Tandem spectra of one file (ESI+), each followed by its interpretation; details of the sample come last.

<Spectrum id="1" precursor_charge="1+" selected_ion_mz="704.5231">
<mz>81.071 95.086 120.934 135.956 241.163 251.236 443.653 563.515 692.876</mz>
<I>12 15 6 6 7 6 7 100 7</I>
<annotation>"C6H9+" "C7H11+" "" "" "" "C17H31O+" "" "C33H72O4P+" ""</annotation>
</Spectrum>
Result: Ion formula C38H75NO8P+; adduct and structure open. Likely class: Glycerophospholipids. Elutes at 3.4 min.

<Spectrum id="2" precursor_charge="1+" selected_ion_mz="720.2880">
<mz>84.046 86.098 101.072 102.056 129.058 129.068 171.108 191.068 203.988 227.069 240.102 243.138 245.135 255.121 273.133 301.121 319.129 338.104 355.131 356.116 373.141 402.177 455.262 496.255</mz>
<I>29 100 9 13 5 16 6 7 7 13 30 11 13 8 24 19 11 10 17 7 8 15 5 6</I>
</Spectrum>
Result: Unassigned. Elutes at 3.5 min.

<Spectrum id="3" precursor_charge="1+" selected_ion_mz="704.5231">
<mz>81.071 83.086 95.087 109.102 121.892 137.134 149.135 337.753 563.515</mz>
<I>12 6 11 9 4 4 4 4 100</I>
<annotation>"" "C6H11+" "" "" "" "" "" "" "C33H72O4P+"</annotation>
</Spectrum>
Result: Ion formula C38H75NO8P+; adduct and structure open. Likely class: Glycerophospholipids. Elutes at 3.6 min.

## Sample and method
Sample origin: Escherichia coli
Acquired on: Orbitrap ID-X
Preparation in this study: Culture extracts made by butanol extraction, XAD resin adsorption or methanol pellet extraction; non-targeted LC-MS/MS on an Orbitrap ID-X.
Sample: method: Orbitrap ID-X LC-MS/MS; extract: methanol pellet extraction; medium: M9
Data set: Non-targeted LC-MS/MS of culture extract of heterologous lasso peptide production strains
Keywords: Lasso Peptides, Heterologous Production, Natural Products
